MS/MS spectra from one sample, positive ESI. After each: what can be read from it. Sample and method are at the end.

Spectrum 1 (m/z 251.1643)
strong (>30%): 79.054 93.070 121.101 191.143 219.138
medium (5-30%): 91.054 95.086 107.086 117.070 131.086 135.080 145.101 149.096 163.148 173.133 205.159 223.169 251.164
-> Ion formula C15H23O3+; adduct and structure open. Elutes at 593 s.

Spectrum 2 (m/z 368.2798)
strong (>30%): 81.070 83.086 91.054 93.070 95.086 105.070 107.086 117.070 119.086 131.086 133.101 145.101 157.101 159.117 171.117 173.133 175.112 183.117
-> Ion formula C21H38NO4+; adduct and structure open. Elutes at 594 s.

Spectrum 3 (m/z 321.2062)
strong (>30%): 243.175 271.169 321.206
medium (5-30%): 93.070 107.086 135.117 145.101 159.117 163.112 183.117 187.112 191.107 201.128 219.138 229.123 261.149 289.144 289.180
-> Ion C19H29O4+, likely [M+H]+ of C19H28O4; structure open. Elutes at 588 s.

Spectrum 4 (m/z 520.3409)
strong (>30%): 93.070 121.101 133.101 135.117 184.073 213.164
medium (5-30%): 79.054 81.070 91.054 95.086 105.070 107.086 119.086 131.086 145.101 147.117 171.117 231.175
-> Level 3: LPC 18:2 | C26H50NO7P | [M+H]+. Elutes at 589 s.

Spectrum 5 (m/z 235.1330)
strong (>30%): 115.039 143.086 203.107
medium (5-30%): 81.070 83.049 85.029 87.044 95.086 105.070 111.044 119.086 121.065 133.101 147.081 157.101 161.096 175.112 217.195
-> Ion formula C14H19O3+; adduct and structure open. Elutes at 584 s.

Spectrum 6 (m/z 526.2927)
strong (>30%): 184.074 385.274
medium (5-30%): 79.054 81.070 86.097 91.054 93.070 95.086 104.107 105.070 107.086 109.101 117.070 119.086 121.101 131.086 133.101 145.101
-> Ion formula C27H45NO7P+; adduct and structure open. Likely class: Glycerophospholipids. Elutes at 587 s.

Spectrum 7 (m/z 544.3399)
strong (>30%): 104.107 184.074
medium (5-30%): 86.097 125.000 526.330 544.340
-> lysophosphatidylcholine; LPC 20:4; C28H50NO7P; [M+H]+. Elutes at 593 s.

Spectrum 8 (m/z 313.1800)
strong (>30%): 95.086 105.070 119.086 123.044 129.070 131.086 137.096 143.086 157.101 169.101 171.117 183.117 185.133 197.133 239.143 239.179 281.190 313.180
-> Ion formula C20H25O3+; adduct and structure open. Elutes at 590 s.

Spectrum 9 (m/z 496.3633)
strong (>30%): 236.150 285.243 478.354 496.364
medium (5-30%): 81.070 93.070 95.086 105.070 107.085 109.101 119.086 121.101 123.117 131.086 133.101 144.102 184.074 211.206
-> Level 3: LDGTS 18:3 | C28H49NO6 | [M+H]+. Elutes at 592 s.

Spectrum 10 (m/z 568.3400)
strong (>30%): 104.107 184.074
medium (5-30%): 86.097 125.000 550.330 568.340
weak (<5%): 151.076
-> Level 3: LPC 22:6 | C30H50NO7P | [M+H]+. Elutes at 593 s.

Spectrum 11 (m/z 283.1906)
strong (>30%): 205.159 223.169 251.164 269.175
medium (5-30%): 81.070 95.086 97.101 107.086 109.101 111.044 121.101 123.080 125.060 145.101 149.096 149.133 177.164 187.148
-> Ion C16H27O4+, likely [M+H]+ of C16H26O4; structure open. Elutes at 593 s.

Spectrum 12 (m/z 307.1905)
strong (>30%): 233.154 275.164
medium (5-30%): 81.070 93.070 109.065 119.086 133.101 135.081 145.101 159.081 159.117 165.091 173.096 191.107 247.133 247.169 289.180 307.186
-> Ion formula C18H27O4+; adduct and structure open. Elutes at 591 s.

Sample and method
Source given for the study: Ocean Environmental Samples
Acquired on: Q Exactive
Method: Q Exactive
Project: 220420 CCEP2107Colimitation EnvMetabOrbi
